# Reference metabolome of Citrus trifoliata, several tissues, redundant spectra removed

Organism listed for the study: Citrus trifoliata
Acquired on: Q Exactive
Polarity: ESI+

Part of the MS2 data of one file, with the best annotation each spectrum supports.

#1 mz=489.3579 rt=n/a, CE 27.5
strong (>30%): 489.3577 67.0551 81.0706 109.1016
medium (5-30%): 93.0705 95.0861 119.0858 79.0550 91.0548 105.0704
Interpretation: The ion is C30H49O5+. Estimated probability 1.00.
Assigned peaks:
  67.0551 C5H7+
  79.0550 C6H7+
  81.0706 C6H9+
  91.0548 C7H7+
  93.0705 C7H9+
  95.0861 C7H11+
  105.0704 C8H9+
  109.1016 C8H13+
  119.0858 C9H11+
  489.3577 precursor

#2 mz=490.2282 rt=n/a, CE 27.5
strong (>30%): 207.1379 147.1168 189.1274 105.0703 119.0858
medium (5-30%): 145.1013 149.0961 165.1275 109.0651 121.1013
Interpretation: Likely formula C22H32O11 ([M+NH4]+, ion C22H36NO11+). Estimated probability 0.97.
Assigned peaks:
  105.0703 C8H9+
  109.0651 C7H9O+
  119.0858 C9H11+
  121.1013 C9H13+
  145.1013 C11H13+
  147.1168 C11H15+
  149.0961 C10H13O+
  165.1275 C11H17O+
  189.1274 C13H17O+
  207.1379 C13H19O2+

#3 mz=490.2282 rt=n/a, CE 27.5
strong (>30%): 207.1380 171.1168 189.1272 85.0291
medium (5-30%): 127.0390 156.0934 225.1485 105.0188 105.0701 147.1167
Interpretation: Likely formula C22H32O11 ([M+NH4]+, ion C22H36NO11+). Estimated probability 0.96.
Assigned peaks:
  85.0291 C4H5O2+
  105.0188 C3H5O4+
  105.0701 C8H9+
  127.0390 C6H7O3+
  147.1167 C11H15+
  156.0934 C12H12+•
  171.1168 C13H15+
  189.1272 C13H17O+
  207.1380 C13H19O2+
  225.1485 C13H21O3+

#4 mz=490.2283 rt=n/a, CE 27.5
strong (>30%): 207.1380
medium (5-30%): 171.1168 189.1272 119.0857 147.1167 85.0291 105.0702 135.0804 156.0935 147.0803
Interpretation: Likely formula C22H32O11 ([M+NH4]+, ion C22H36NO11+). Estimated probability 0.97.
Assigned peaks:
  85.0291 C4H5O2+
  105.0702 C8H9+
  119.0857 C9H11+
  135.0804 C9H11O+
  147.0803 C10H11O+
  147.1167 C11H15+
  156.0935 C12H12+•
  171.1168 C13H15+
  189.1272 C13H17O+
  207.1380 C13H19O2+

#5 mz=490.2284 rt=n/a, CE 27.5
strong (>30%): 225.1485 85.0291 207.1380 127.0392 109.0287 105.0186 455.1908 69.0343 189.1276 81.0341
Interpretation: Likely formula C22H32O11 ([M+NH4]+, ion C22H36NO11+). Estimated probability 0.99.
Assigned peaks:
  69.0343 C4H5O+
  81.0341 C5H5O+
  85.0291 C4H5O2+
  105.0186 C3H5O4+
  109.0287 C6H5O2+
  127.0392 C6H7O3+
  189.1276 C13H17O+
  207.1380 C13H19O2+
  225.1485 C13H21O3+
  455.1908 C22H31O10+ (loss of H2O + NH3)

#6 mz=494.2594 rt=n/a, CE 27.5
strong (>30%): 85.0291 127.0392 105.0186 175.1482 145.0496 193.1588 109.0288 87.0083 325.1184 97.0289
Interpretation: The ion is C22H40NO11+. Estimated probability 0.99.
Assigned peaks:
  85.0291 C4H5O2+
  87.0083 C3H3O3+
  97.0289 C5H5O2+
  105.0186 C3H5O4+
  109.0288 C6H5O2+
  127.0392 C6H7O3+
  145.0496 C6H9O4+
  175.1482 C13H19+
  193.1588 C13H21O+

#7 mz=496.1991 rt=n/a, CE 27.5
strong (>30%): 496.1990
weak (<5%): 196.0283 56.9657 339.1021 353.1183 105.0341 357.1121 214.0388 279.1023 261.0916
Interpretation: Unknown.

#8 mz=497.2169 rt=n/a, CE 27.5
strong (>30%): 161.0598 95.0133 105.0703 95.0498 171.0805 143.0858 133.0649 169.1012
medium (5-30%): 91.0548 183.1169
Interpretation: The ion is C28H33O8+. Estimated probability 0.99.
Assigned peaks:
  91.0548 C7H7+
  95.0133 C5H3O2+
  95.0498 C6H7O+
  105.0703 C8H9+
  133.0649 C9H9O+
  143.0858 C11H11+
  161.0598 C10H9O2+
  169.1012 C13H13+
  171.0805 C12H11O+
  183.1169 C14H15+

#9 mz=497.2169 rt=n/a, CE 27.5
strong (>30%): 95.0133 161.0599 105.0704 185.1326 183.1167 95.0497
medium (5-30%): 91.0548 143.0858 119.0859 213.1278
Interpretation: The ion is C28H33O8+. Estimated probability 0.99.
Assigned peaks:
  91.0548 C7H7+
  95.0133 C5H3O2+
  95.0497 C6H7O+
  105.0704 C8H9+
  119.0859 C9H11+
  143.0858 C11H11+
  161.0599 C10H9O2+
  183.1167 C14H15+
  185.1326 C14H17+
  213.1278 C15H17O+

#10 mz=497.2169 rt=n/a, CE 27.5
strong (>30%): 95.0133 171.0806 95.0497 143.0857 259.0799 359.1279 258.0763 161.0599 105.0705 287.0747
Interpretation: The ion is C28H33O8+. Estimated probability 0.99.
Assigned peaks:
  95.0133 C5H3O2+
  95.0497 C6H7O+
  105.0705 C8H9+
  143.0857 C11H11+
  161.0599 C10H9O2+
  171.0806 C12H11O+

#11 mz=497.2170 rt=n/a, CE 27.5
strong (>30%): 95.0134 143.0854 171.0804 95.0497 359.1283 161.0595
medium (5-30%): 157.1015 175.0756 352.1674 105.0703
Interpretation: The ion is C28H33O8+. Estimated probability 0.99.
Assigned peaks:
  95.0134 C5H3O2+
  95.0497 C6H7O+
  105.0703 C8H9+
  143.0854 C11H11+
  157.1015 C12H13+
  161.0595 C10H9O2+
  171.0804 C12H11O+
  175.0756 C11H11O2+
  352.1674 C22H24O4+•

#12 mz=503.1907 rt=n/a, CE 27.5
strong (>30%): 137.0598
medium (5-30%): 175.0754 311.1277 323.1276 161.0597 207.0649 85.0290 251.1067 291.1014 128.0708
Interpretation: The ion is C26H31O10+. Estimated probability 1.00.
Assigned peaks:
  85.0290 C4H5O2+
  137.0598 C8H9O2+
  161.0597 C10H9O2+
  175.0754 C11H11O2+
  207.0649 C11H11O4+
  251.1067 C17H15O2+
  291.1014 C19H15O3+
  311.1277 C19H19O4+
  323.1276 C20H19O4+

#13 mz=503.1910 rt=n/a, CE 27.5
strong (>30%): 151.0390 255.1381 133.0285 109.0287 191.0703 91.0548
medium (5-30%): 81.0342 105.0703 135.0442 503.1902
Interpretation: The ion is C26H31O10+. Estimated probability 0.99.
Assigned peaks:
  81.0342 C5H5O+
  91.0548 C7H7+
  105.0703 C8H9+
  109.0287 C6H5O2+
  133.0285 C8H5O2+
  135.0442 C8H7O2+
  151.0390 C8H7O3+
  191.0703 C11H11O3+
  255.1381 C17H19O2+
  503.1902 precursor

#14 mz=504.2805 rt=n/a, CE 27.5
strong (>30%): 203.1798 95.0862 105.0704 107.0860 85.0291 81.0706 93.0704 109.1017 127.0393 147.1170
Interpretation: The ion is C24H42NO10+. Estimated probability 0.98.
Assigned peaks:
  81.0706 C6H9+
  85.0291 C4H5O2+
  93.0704 C7H9+
  95.0862 C7H11+
  105.0704 C8H9+
  107.0860 C8H11+
  109.1017 C8H13+
  127.0393 C6H7O3+
  147.1170 C11H15+
  203.1798 C15H23+

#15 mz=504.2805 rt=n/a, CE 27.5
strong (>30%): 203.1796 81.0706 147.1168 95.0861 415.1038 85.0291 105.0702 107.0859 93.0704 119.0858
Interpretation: Likely formula C24H38O10 ([M+NH4]+, ion C24H42NO10+). Estimated probability 0.95.
Assigned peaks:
  81.0706 C6H9+
  85.0291 C4H5O2+
  93.0704 C7H9+
  95.0861 C7H11+
  105.0702 C8H9+
  107.0859 C8H11+
  119.0858 C9H11+
  147.1168 C11H15+
  203.1796 C15H23+

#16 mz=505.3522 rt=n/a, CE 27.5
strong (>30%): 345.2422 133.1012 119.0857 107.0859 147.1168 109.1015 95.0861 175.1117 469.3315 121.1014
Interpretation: The ion is C30H49O6+. Estimated probability 1.00.
Assigned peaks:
  95.0861 C7H11+
  107.0859 C8H11+
  109.1015 C8H13+
  119.0857 C9H11+
  121.1014 C9H13+
  133.1012 C10H13+
  147.1168 C11H15+
  175.1117 C12H15O+
  345.2422 C22H33O3+
  469.3315 C30H45O4+ (loss of 2 H2O)

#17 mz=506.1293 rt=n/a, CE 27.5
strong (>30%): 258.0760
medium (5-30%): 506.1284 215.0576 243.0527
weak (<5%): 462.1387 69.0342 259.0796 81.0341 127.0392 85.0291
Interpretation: No confident match or formula.

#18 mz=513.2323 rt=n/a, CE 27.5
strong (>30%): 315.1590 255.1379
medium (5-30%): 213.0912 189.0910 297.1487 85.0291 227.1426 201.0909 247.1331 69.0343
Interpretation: Not annotated.

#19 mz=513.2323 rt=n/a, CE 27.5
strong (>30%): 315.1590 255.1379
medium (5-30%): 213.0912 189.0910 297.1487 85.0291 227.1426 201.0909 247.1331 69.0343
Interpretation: Unknown.

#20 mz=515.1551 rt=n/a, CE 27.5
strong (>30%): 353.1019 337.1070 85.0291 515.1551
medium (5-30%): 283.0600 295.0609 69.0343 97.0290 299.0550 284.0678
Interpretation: The ion is C26H27O11+. Estimated probability 0.97.
Assigned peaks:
  69.0343 C4H5O+
  85.0291 C4H5O2+
  97.0290 C5H5O2+
  283.0600 C16H11O5+
  284.0678 C16H12O5+•
  295.0609 C17H11O5+
  299.0550 C16H11O6+
  337.1070 C20H17O5+
  353.1019 C20H17O6+
  515.1551 precursor
